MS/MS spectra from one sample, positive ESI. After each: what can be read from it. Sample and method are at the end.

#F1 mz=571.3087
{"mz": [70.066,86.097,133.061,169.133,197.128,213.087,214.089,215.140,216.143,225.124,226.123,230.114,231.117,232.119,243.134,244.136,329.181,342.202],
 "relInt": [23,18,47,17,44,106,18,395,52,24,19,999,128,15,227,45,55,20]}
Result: C25H43N6O9+; most likely C25H42N6O9 as [M+H]+. No structure assigned. Class: Polypeptides. Retention 3.0 min.
Possible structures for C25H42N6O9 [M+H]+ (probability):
  CCC(C)C(NC(=O)C(N)CCC(=O)O)C(=O)NC(C(=O)N1CCCC1C(=O)NC(CC(N)=O)C(=O)O)C(C)C: 0.49
  none of these: 0.51
Assigned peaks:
  230.114 C9H16N3O4+
  215.140 C10H19N2O3+
  213.087 C9H13N2O4+
  197.128 C10H17N2O2+
  133.061 C4H9N2O3+

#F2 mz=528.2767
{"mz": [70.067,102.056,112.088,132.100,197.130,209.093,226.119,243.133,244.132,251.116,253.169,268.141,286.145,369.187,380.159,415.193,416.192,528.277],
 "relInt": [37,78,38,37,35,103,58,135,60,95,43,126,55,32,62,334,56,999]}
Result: Not annotated. Retention 2.4 min.

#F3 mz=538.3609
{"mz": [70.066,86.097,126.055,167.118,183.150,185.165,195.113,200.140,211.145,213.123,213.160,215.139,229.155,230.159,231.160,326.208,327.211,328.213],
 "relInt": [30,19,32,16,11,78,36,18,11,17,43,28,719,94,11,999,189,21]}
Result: C27H48N5O6+; most likely C27H47N5O6 as [M+H]+. No structure assigned. Retention 4.0 min.
Assigned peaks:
  326.208 C16H28N3O4+
  229.155 C11H21N2O3+
  213.160 C11H21N2O2+
  185.165 C10H21N2O+

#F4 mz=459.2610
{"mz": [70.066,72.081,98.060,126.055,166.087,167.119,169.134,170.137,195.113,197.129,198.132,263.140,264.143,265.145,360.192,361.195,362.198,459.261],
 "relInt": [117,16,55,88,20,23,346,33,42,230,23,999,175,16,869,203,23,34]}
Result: C24H35N4O5+; most likely C24H34N4O5 as [M+H]+. No structure assigned. Class: Polypeptides. Retention 3.7 min.
Possible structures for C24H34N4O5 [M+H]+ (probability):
  CC(C)C(N)C(=O)N1CCCC1C(=O)N1CCCC1C(=O)NC(Cc1ccccc1)C(=O)O (in silico): 0.22
  none of these: 0.78
Assigned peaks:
  459.261 C24H35N4O5+ (precursor)
  360.192 C19H26N3O4+
  263.140 C14H19N2O3+
  197.129 C10H17N2O2+
  195.113 C10H15N2O2+
  169.134 C9H17N2O+
  126.055 C6H8NO2+
  98.060 C5H8NO+
  70.066 C4H8N+

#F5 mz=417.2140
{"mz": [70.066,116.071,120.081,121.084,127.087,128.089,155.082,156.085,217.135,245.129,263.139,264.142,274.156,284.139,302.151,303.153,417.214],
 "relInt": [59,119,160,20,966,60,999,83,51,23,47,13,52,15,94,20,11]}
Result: C21H29N4O5+; most likely C21H28N4O5 as [M+H]+. No structure assigned. Retention 3.5 min.
Possible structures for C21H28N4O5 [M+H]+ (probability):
  NCC(=O)N1CCCC1C(=O)NC(Cc1ccccc1)C(=O)N1CCCC1C(=O)O (in silico): 0.21
  none of these: 0.79
Assigned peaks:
  417.214 C21H29N4O5+ (precursor)
  274.156 C15H20N3O2+
  263.139 C14H19N2O3+
  155.082 C7H11N2O2+
  127.087 C6H11N2O+
  120.081 C8H10N+
  116.071 C5H10NO2+
  70.066 C4H8N+

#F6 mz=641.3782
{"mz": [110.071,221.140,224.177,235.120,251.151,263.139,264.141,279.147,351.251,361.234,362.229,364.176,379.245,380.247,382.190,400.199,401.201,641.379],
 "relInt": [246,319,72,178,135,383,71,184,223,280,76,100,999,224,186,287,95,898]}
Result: C32H49N8O6+; most likely C32H48N8O6 as [M+H]+. No structure assigned. Retention 2.9 min.
Possible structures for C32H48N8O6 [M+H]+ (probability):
  CCC(C)C(NC(=O)C(N)CCCCN)C(=O)NC(Cc1cnc[nH]1)C(=O)N1CCCC1C(=O)NC(Cc1ccccc1)C(=O)O: 0.21
  none of these: 0.79
Assigned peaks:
  641.379 C32H49N8O6+ (precursor)
  400.199 C20H26N5O4+
  382.190 C22H26N2O4+•
  379.245 C18H31N6O3+
  351.251 C17H31N6O2+
  263.139 C14H19N2O3+
  251.151 C14H21NO3+•
  235.120 C13H17NO3+•
  110.071 C5H8N3+

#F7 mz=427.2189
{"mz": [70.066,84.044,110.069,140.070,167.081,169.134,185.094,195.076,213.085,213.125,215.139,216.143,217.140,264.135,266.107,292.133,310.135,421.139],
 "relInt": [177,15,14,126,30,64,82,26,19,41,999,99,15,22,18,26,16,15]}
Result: C19H31N4O7+; most likely C19H30N4O7 as [M+H]+. No structure assigned. Class: Polypeptides. Retention 2.7 min.
Assigned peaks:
  215.139 C10H19N2O3+
  169.134 C9H17N2O+
  140.070 C7H10NO2+
  70.066 C4H8N+

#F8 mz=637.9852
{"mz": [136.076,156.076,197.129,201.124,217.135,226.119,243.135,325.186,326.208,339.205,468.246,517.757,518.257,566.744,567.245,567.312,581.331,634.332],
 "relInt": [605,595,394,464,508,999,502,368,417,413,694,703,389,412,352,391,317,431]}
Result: Unknown. Retention 4.0 min.

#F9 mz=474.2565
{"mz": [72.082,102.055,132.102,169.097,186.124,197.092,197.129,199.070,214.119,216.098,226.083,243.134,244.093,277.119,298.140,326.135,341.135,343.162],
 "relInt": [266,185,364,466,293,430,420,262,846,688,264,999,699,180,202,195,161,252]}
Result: C20H36N5O8+; most likely C20H35N5O8 as [M+H]+. No structure assigned. Retention 2.3 min.
Possible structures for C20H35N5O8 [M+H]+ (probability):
  CC(C)CC(NC(=O)C(CCC(=O)O)NC(=O)C(CC(N)=O)NC(=O)C(N)C(C)C)C(=O)O (in silico): 0.11
  CCC(C)C(NC(=O)C(CCC(=O)O)NC(=O)C(CC(N)=O)NC(=O)C(N)C(C)C)C(=O)O (in silico): 0.04
  none of these: 0.85
Assigned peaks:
  343.162 C14H23N4O6+
  341.135 C15H21N2O7+
  326.135 C14H20N3O6+
  298.140 C13H20N3O5+
  244.093 C9H14N3O5+
  243.134 C11H19N2O4+
  226.083 C9H12N3O4+
  216.098 C8H14N3O4+
  214.119 C9H16N3O3+
  199.070 C8H11N2O4+
  197.129 C10H17N2O2+
  197.092 C9H13N2O3+
  186.124 C8H16N3O2+
  169.097 C8H13N2O2+
  132.102 C6H14NO2+
  102.055 C4H8NO2+
  72.082 C4H10N+

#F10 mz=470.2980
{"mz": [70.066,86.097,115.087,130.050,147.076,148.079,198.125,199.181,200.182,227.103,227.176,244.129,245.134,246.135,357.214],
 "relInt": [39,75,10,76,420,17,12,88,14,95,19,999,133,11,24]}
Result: Composition C22H40N5O6+; not identified further. Class: Polypeptides. Retention 2.8 min.
Assigned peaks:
  244.129 C10H18N3O4+
  227.103 C10H15N2O4+
  199.181 C11H23N2O+
  147.076 C5H11N2O3+
  130.050 C5H8NO3+
  86.097 C5H12N+

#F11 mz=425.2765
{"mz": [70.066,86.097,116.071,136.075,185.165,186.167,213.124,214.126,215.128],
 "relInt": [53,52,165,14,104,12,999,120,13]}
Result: C21H37N4O5+; most likely C21H36N4O5 as [M+H]+. No structure assigned. Class: Polypeptides. Retention 3.1 min.
Possible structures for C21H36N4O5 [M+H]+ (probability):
  CC(C)CC(N)C(=O)NC(C(=O)N1CCCC1C(=O)N1CCCC1C(=O)O)C(C)C: 0.23
  CCC(C)C(N)C(=O)NC(C(=O)N1CCCC1C(=O)N1CCCC1C(=O)O)C(C)C (in silico): 0.04
  none of these: 0.73
Assigned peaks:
  213.124 C10H17N2O3+
  185.165 C10H21N2O+
  116.071 C5H10NO2+
  86.097 C5H12N+

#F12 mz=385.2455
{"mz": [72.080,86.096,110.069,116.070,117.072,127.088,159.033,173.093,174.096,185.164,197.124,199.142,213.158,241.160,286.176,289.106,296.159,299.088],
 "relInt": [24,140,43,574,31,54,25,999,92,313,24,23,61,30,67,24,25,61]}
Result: C18H33N4O5+; most likely C18H32N4O5 as [M+H]+. No structure assigned. Retention 3.0 min.
Assigned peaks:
  286.176 C13H24N3O4+
  185.164 C10H21N2O+
  173.093 C7H13N2O3+
  116.070 C5H10NO2+
  86.096 C5H12N+

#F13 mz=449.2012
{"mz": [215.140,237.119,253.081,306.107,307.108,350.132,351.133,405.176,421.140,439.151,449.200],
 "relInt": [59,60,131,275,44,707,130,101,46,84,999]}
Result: C19H30N4NaO7+; most likely C19H30N4O7 as [M+Na]+. No structure assigned. Another ion of the same compound would help confirm this. Retention 2.7 min.
Assigned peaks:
  449.200 C19H30N4NaO7+ (precursor)
  350.132 C14H21N3NaO6+
  306.107 C12H17N3NaO5+
  253.081 C11H13N2O5+
  237.119 C7H17N4O5+

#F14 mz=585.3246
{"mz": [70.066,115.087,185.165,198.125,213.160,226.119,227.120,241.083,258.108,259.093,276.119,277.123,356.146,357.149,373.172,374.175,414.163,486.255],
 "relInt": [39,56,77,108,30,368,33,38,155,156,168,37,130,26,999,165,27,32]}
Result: C26H45N6O9+; most likely C26H44N6O9 as [M+H]+. No structure assigned. Retention 2.8 min.
Possible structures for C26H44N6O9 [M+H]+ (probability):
  CCC(C)C(NC(=O)C(N)C(C)C)C(=O)N1CCCC1C(=O)NC(CCC(N)=O)C(=O)NC(CCC(=O)O)C(=O)O (in silico): 0.14
  none of these: 0.86
Assigned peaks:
  373.172 C15H25N4O7+
  356.146 C17H24O8+•
  276.119 C10H18N3O6+
  258.108 C10H16N3O5+
  226.119 C10H16N3O3+
  185.165 C10H21N2O+
  115.087 C5H11N2O+

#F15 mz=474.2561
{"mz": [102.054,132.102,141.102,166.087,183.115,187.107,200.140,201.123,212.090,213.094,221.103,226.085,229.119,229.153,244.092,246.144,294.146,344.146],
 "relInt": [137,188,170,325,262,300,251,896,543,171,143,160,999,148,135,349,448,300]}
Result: Composition C20H36N5O8+; not identified further. Retention 2.1 min.
Assigned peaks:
  344.146 C14H22N3O7+
  294.146 C16H22O5+•
  246.144 C10H20N3O4+
  229.119 C10H17N2O4+
  226.085 C12H10N4O+•
  201.123 C9H17N2O3+
  200.140 C9H18N3O2+
  187.107 C8H15N2O3+
  166.087 C9H12NO2+
  141.102 C7H13N2O+
  132.102 C6H14NO2+

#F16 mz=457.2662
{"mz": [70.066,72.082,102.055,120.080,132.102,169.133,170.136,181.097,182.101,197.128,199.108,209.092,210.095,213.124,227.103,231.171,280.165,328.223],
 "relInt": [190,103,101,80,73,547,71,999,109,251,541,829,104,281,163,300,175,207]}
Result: C21H37N4O7+; most likely C21H36N4O7 as [M+H]+. No structure assigned. Retention 3.4 min.
Possible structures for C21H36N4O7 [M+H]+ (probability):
  CC(C)CC(NC(=O)C(NC(=O)C1CCCN1C(=O)C(N)CCC(=O)O)C(C)C)C(=O)O (in silico): 0.07
  CCC(C)C(NC(=O)C(NC(=O)C1CCCN1C(=O)C(N)CCC(=O)O)C(C)C)C(=O)O (in silico): 0.04
  none of these: 0.89
Assigned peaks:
  328.223 C16H30N3O4+
  280.165 C14H22N3O3+
  231.171 C11H23N2O3+
  227.103 C10H15N2O4+
  213.124 C10H17N2O3+
  209.092 C10H13N2O3+
  199.108 C9H15N2O3+
  197.128 C10H17N2O2+
  181.097 C9H13N2O2+
  169.133 C9H17N2O+
  132.102 C6H14NO2+
  120.080 C8H10N+
  102.055 C4H8NO2+
  72.082 C4H10N+

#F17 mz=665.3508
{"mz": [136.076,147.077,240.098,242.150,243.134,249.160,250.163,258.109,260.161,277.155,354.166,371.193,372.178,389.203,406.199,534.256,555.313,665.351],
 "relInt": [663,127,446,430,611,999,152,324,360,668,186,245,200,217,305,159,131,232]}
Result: C31H49N6O10+; most likely C31H48N6O10 as [M+H]+. No structure assigned. Class: Carboxylic acids and derivatives. Retention 3.8 min.
Possible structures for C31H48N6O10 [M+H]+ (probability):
  CC(C)CC(NC(=O)C(CCC(N)=O)NC(=O)C(CCC(=O)O)NC(=O)C(CC(C)C)NC(=O)C(N)Cc1ccc(O)cc1)C(=O)O (in silico): 0.07
  CCC(C)C(NC(=O)C(CCC(N)=O)NC(=O)C(CCC(=O)O)NC(=O)C(CC(C)C)NC(=O)C(N)Cc1ccc(O)cc1)C(=O)O (in silico): 0.04
  CCC(C)C(NC(=O)C(N)Cc1ccc(O)cc1)C(=O)NC(CCC(=O)O)C(=O)NC(CCC(N)=O)C(=O)NC(CC(C)C)C(=O)O (in silico): 0.03
  none of these: 0.86
Assigned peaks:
  665.351 C31H49N6O10+ (precursor)
  555.313 C25H43N6O8+
  534.256 C25H36N5O8+
  406.199 C22H30O7+•
  389.203 C16H29N4O7+
  371.193 C16H27N4O6+
  354.166 C16H24N3O6+
  277.155 C15H21N2O3+
  260.161 C11H22N3O4+
  258.109 C10H16N3O5+
  249.160 C14H21N2O2+
  242.150 C11H20N3O3+
  240.098 C10H14N3O4+
  147.077 C5H11N2O3+
  136.076 C8H10NO+

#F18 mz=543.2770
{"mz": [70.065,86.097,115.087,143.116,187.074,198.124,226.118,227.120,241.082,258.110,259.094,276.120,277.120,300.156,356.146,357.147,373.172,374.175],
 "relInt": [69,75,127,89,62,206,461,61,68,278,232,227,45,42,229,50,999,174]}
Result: C23H39N6O9+; most likely C23H38N6O9 as [M+H]+. No structure assigned. Retention 2.3 min.
Assigned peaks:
  373.172 C15H25N4O7+
  356.146 C15H22N3O7+
  300.156 C13H22N3O5+
  277.120 C15H13N6+
  259.094 C11H11N6O2+
  258.110 C12H18O6+•
  241.082 C10H13N2O5+
  226.118 C10H16N3O3+
  198.124 C9H16N3O2+
  115.087 C5H11N2O+
  86.097 C5H12N+
  70.065 C4H8N+

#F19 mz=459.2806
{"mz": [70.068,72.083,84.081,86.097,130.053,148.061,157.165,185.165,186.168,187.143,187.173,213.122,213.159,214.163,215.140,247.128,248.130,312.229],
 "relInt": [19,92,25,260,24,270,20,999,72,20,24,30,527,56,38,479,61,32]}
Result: C21H39N4O7+; most likely C21H38N4O7 as [M+H]+. No structure assigned. Retention 2.7 min.
Assigned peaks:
  247.128 C10H19N2O5+
  213.159 C11H21N2O2+
  185.165 C10H21N2O+
  148.061 C5H10NO4+
  86.097 C5H12N+

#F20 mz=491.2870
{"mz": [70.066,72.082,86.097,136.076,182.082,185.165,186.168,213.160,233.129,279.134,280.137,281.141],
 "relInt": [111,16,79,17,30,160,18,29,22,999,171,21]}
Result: C25H39N4O6+; most likely C25H38N4O6 as [M+H]+. No structure assigned. Retention 3.5 min.
Possible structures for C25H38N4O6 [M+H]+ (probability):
  CCC(C)C(NC(=O)C(N)C(C)C)C(=O)N1CCCC1C(=O)NC(Cc1ccc(O)cc1)C(=O)O (in silico): 0.05
  CC(C)CC(N)C(=O)NC(C(=O)N1CCCC1C(=O)NC(Cc1ccc(O)cc1)C(=O)O)C(C)C (in silico): 0.03
  CCC(C)C(N)C(=O)NC(C(=O)N1CCCC1C(=O)NC(Cc1ccc(O)cc1)C(=O)O)C(C)C (in silico): 0.03
  CC(C)CC(NC(=O)C(N)C(C)C)C(=O)N1CCCC1C(=O)NC(Cc1ccc(O)cc1)C(=O)O (in silico): 0.03
  none of these: 0.86
Assigned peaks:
  279.134 C14H19N2O4+
  185.165 C10H21N2O+
  86.097 C5H12N+

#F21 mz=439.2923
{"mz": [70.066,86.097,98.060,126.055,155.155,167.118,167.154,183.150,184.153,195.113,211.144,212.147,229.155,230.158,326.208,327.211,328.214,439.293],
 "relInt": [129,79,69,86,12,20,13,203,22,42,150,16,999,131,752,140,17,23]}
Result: C22H39N4O5+; most likely C22H38N4O5 as [M+H]+. No structure assigned. Retention 3.8 min.
Possible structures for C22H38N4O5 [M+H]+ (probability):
  CC(C)CC(N)C(=O)N1CCCC1C(=O)N1CCCC1C(=O)NC(CC(C)C)C(=O)O: 0.13
  CCC(C)C(N)C(=O)N1CCCC1C(=O)N1CCCC1C(=O)NC(CC(C)C)C(=O)O (in silico): 0.06
  CCC(C)C(N)C(=O)N1CCCC1C(=O)N1CCCC1C(=O)NC(C(=O)O)C(C)CC (in silico): 0.05
  CCC(C)C(NC(=O)C1CCCN1C(=O)C1CCCN1C(=O)C(N)CC(C)C)C(=O)O (in silico): 0.04
  none of these: 0.72
Assigned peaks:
  439.293 C22H39N4O5+ (precursor)
  326.208 C16H28N3O4+
  229.155 C11H21N2O3+
  211.144 C11H19N2O2+
  195.113 C10H15N2O2+
  183.150 C10H19N2O+
  126.055 C6H8NO2+
  98.060 C5H8NO+
  86.097 C5H12N+
  70.066 C4H8N+

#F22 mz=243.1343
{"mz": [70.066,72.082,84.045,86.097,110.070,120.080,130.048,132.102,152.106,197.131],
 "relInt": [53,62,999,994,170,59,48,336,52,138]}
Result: Composition C11H19N2O4+; not identified further. Class: Carboxylic acids and derivatives. Retention 3.0 min.
Assigned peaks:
  152.106 C9H14NO+
  132.102 C6H14NO2+
  120.080 C8H10N+
  86.097 C5H12N+
  84.045 C4H6NO+
  72.082 C4H10N+
  70.066 C4H8N+

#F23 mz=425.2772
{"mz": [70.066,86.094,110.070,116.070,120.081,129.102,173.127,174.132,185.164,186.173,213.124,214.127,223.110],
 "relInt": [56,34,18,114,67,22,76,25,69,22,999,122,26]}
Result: C21H37N4O5+; most likely C21H36N4O5 as [M+H]+. No structure assigned. Retention 3.1 min.
Possible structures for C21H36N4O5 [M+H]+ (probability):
  CC(C)CC(N)C(=O)NC(C(=O)N1CCCC1C(=O)N1CCCC1C(=O)O)C(C)C: 0.23
  CCC(C)C(N)C(=O)NC(C(=O)N1CCCC1C(=O)N1CCCC1C(=O)O)C(C)C (in silico): 0.04
  none of these: 0.73
Assigned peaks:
  213.124 C10H17N2O3+
  185.164 C10H21N2O+
  120.081 C8H10N+
  116.070 C5H10NO2+
  70.066 C4H8N+

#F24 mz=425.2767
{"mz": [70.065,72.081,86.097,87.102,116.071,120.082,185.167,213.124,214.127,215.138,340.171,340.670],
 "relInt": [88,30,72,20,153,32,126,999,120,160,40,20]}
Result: C21H37N4O5+; most likely C21H36N4O5 as [M+H]+. No structure assigned. Retention 2.9 min.
Possible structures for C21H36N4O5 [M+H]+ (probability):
  CC(C)CC(N)C(=O)NC(C(=O)N1CCCC1C(=O)N1CCCC1C(=O)O)C(C)C: 0.23
  CCC(C)C(N)C(=O)NC(C(=O)N1CCCC1C(=O)N1CCCC1C(=O)O)C(C)C (in silico): 0.04
  none of these: 0.73
Assigned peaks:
  215.138 C10H19N2O3+
  213.124 C10H17N2O3+
  116.071 C5H10NO2+
  86.097 C5H12N+
  70.065 C4H8N+

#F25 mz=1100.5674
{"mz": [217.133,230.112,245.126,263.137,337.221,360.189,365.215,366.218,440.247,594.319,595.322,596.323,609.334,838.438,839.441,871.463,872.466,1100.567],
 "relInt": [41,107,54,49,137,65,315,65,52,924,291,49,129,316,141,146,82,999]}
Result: No confident match or formula. Retention 4.3 min.

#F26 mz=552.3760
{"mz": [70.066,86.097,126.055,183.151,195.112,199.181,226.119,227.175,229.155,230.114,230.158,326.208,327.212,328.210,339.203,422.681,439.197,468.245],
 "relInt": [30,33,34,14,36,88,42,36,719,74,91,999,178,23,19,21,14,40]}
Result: C28H50N5O6+; most likely C28H49N5O6 as [M+H]+. No structure assigned. Retention 4.2 min.
Assigned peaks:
  326.208 C16H28N3O4+
  230.114 C9H16N3O4+
  229.155 C11H21N2O3+
  226.119 C10H16N3O3+
  199.181 C11H23N2O+

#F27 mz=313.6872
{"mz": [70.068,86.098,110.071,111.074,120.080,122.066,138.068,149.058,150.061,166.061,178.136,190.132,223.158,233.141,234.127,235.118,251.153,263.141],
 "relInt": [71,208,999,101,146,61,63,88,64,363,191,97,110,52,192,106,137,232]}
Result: No confident match or formula. Retention 3.8 min.

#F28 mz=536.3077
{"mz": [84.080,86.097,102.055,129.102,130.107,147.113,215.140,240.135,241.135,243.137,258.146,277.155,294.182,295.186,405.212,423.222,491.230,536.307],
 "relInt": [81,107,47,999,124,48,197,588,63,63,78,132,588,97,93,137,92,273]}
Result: C26H42N5O7+; most likely C26H41N5O7 as [M+H]+. No structure assigned. Retention 2.5 min.
Assigned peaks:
  536.307 C26H42N5O7+ (precursor)
  405.212 C20H29N4O5+
  294.182 C15H24N3O3+
  277.155 C15H21N2O3+
  243.137 C16H19O2+
  240.135 C11H18N3O3+
  147.113 C6H15N2O2+
  129.102 C6H13N2O+
  102.055 C4H8NO2+
  86.097 C5H12N+
  84.080 C5H10N+

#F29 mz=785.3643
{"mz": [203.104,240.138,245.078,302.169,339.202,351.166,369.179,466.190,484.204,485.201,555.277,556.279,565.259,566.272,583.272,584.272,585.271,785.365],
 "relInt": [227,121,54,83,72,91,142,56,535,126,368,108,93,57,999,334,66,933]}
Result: Not annotated. Retention 2.2 min.

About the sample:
Source given for the study: food metagenome
MS platform: maXis
Setting: solid material, frozen
Material: Cheese_cow_semi_hard_or_soft
Extract: ethanol-water (19:1)
Method: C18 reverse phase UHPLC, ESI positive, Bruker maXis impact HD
Title: GFOP - Food - Beverage - Data set 1
MassIVE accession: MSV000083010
